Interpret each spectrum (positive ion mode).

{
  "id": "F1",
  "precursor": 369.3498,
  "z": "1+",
  "peakList": [[95.0850, 8, "C7H11+"], [109.1007, 12, "C8H13+"], [121.1007, 5, "C9H13+"], [123.1164, 6, "C9H15+"], [133.1008, 5, "C10H13+"], [135.1165, 16, "C10H15+"], [147.1164, 21, "C11H15+"], [149.1320, 9, "C11H17+"], [161.1320, 20, "C12H17+"], [163.1476, 5, "C12H19+"], [175.1476, 9, "C13H19+ loss of C14H26"], [189.1632, 6, "C14H21+ loss of C13H24"], [203.1788, 6, "C15H23+ loss of C12H22"], [215.1787, 8, "C16H23+ loss of C11H22"], [229.1943, 4, "C17H25+ loss of C10H20"], [233.2256, 5, "C17H29+ loss of C10H16"], [243.2098, 8, "C18H27+ loss of C9H18"], [257.2255, 6, "C19H29+ loss of C8H16"], [259.2413, 8, "C19H31+ loss of C8H14"], [273.2568, 5, "C20H33+ loss of C7H12"], [287.2724, 5, "C21H35+ loss of C6H10"], [369.3507, 100, "C27H45+ precursor"]]
}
The ion is C27H45+. Class: Steroids and steroid derivatives. Observed at 74.4 min.

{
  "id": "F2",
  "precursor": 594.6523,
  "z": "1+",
  "peakList": [[282.3148, 22, "C19H40N+"], [286.3098, 3], [300.3253, 3], [520.5795, 16, "C36H74N+ loss of C4H10O"], [538.5901, 100, "C36H76NO+ loss of C4H8"]]
}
Ion formula probably C40H84NO+. Class: Organonitrogen compounds. Observed at 75.2 min.
Structure candidates for C40H83NO [M+H]+, most likely first: CCCCCCCCCCCCCCCCCC[N+]([O-])(CCCCCCCCCCCCCCCCCC)C(C)(C)C (in silico) 0.05 | N-butyl-N-octadecyloctadecan-1-amine oxide, CCCCCCCCCCCCCCCCCC[N+]([O-])(CCCC)CCCCCCCCCCCCCCCCCC 0.05 | not listed 0.90

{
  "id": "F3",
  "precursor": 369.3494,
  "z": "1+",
  "peakList": [[95.0849, 4, "C7H11+"], [109.1007, 5, "C8H13+"], [123.1164, 3, "C9H15+"], [133.1007, 3, "C10H13+"], [135.1165, 9, "C10H15+"], [147.1164, 12, "C11H15+"], [149.1320, 5, "C11H17+"], [161.1320, 12, "C12H17+"], [163.1476, 3, "C12H19+"], [175.1476, 6, "C13H19+ loss of C14H26"], [189.1632, 5, "C14H21+ loss of C13H24"], [203.1787, 4, "C15H23+ loss of C12H22"], [215.1788, 5, "C16H23+ loss of C11H22"], [229.1942, 3, "C17H25+ loss of C10H20"], [233.2258, 4, "C17H29+ loss of C10H16"], [243.2099, 6, "C18H27+ loss of C9H18"], [247.2411, 3, "C18H31+ loss of C9H14"], [257.2253, 4, "C19H29+ loss of C8H16"], [259.2412, 6, "C19H31+ loss of C8H14"], [273.2567, 3, "C20H33+ loss of C7H12"], [287.2724, 4, "C21H35+ loss of C6H10"], [369.3506, 100, "C27H45+ precursor"]]
}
The ion is C27H45+. Class: Steroids and steroid derivatives. Observed at 75.6 min.

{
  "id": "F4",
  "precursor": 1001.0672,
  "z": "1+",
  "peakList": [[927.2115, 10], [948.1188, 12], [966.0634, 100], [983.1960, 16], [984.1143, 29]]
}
Unknown. Observed at 75.7 min.

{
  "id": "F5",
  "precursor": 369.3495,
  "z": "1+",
  "peakList": [[95.0849, 7, "C7H11+"], [109.1007, 11, "C8H13+"], [121.1008, 5, "C9H13+"], [123.1165, 5, "C9H15+"], [133.1009, 4, "C10H13+"], [135.1165, 14, "C10H15+"], [147.1165, 18, "C11H15+"], [149.1320, 9, "C11H17+"], [161.1320, 19, "C12H17+"], [163.1475, 4, "C12H19+"], [175.1478, 9, "C13H19+ loss of C14H26"], [189.1634, 6, "C14H21+ loss of C13H24"], [203.1789, 5, "C15H23+ loss of C12H22"], [215.1789, 8, "C16H23+ loss of C11H22"], [229.1943, 4, "C17H25+ loss of C10H20"], [233.2254, 5, "C17H29+ loss of C10H16"], [243.2098, 8, "C18H27+ loss of C9H18"], [257.2256, 7, "C19H29+ loss of C8H16"], [259.2417, 6, "C19H31+ loss of C8H14"], [273.2570, 5, "C20H33+ loss of C7H12"], [287.2728, 5, "C21H35+ loss of C6H10"], [369.3511, 100, "C27H45+ precursor"]]
}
The ion is C27H45+. Class: Steroids and steroid derivatives. Observed at 77.2 min.

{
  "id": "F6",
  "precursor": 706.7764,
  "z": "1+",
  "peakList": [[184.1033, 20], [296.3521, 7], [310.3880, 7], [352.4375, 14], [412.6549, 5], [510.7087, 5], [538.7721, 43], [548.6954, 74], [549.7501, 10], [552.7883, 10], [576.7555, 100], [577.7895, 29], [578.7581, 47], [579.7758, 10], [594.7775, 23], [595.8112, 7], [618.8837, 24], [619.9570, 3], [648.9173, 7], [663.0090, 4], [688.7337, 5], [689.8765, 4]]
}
No confident match or formula. Observed at 77.9 min.

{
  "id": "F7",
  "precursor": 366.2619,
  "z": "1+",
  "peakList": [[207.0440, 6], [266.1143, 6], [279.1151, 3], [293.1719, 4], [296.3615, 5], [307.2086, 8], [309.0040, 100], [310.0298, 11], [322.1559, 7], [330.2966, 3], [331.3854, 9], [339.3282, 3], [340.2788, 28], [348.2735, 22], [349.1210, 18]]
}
Unknown. Observed at 78.4 min.

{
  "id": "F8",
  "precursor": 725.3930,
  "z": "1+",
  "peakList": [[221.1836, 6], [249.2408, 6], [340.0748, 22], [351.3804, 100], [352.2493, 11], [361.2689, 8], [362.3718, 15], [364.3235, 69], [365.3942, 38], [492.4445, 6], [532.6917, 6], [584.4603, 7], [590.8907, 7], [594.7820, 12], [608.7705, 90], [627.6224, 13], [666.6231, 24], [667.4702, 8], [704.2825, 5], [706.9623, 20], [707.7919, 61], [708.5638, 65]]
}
Unassigned. Observed at 79.4 min.

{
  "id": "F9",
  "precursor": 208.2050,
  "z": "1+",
  "peakList": [[100.1115, 2, "C6H14N+ loss of C8H12"], [182.1889, 1, "C12H24N+ loss of C2H2"], [208.2053, 100, "C14H26N+ precursor"]]
}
The ion is C14H26N+. Observed at 79.7 min.

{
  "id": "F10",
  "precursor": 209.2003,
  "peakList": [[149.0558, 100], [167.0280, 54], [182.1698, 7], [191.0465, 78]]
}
No annotation. Observed at 82.9 min.

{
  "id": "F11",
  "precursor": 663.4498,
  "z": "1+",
  "peakList": [[383.1391, 7, "C22H24O4P+"], [439.2013, 40, "C26H32O4P+"], [495.2637, 100, "C30H40O4P+ loss of C12H24"], [551.3269, 22, "C34H48O4P+ loss of C8H16"], [607.3884, 3, "C38H56O4P+ loss of C4H8"]]
}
Putatively Tris(2,4-di-tert-butylphenyl)phosphate (C42H63O4P, [M+H]+): CC(C)(C)c1ccc(OP(=O)(Oc2ccc(C(C)(C)C)cc2C(C)(C)C)Oc2ccc(C(C)(C)C)cc2C(C)(C)C)c(C(C)(C)C)c1. Compound class: Organic acids and derivatives / Organic phosphoric acids and derivatives. Observed at 87.1 min.

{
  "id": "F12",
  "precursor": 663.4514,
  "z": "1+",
  "peakList": [[383.1389, 7, "C22H24O4P+"], [439.2014, 39, "C26H32O4P+"], [495.2636, 100, "C30H40O4P+ loss of C12H24"], [551.3265, 22, "C34H48O4P+ loss of C8H16"], [607.3906, 4, "C38H56O4P+ loss of C4H8"]]
}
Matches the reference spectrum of Tris(2,4-di-tert-butylphenyl)phosphate. Formula C42H63O4P, ion [M+H]+, structure CC(C)(C)c1ccc(OP(=O)(Oc2ccc(C(C)(C)C)cc2C(C)(C)C)Oc2ccc(C(C)(C)C)cc2C(C)(C)C)c(C(C)(C)C)c1. Compound class: Organic phosphoric acids and derivatives. Observed at 88.2 min.

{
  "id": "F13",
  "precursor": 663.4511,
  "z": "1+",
  "peakList": [[383.1386, 7, "C22H24O4P+"], [439.2014, 37, "C26H32O4P+"], [495.2638, 100, "C30H40O4P+ loss of C12H24"], [551.3270, 22, "C34H48O4P+ loss of C8H16"]]
}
[M+H]+ of Tris(2,4-di-tert-butylphenyl)phosphate (C42H63O4P); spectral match. CC(C)(C)c1ccc(OP(=O)(Oc2ccc(C(C)(C)C)cc2C(C)(C)C)Oc2ccc(C(C)(C)C)cc2C(C)(C)C)c(C(C)(C)C)c1. Compound class: Organic acids and derivatives / Organic phosphoric acids and derivatives. Observed at 89.3 min.

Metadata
Sample origin: Homo sapiens
Mass spectrometer: LTQ Orbitrap Velos
Preparation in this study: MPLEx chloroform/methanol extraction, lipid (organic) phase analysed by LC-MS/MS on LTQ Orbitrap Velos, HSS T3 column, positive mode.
Treatment: icMERS-CoV infection
Extract: MPLEx chloroform phase (lipids)
Material: primary human microvascular endothelial cells
Method: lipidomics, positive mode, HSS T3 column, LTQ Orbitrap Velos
Time: 0 h
Study: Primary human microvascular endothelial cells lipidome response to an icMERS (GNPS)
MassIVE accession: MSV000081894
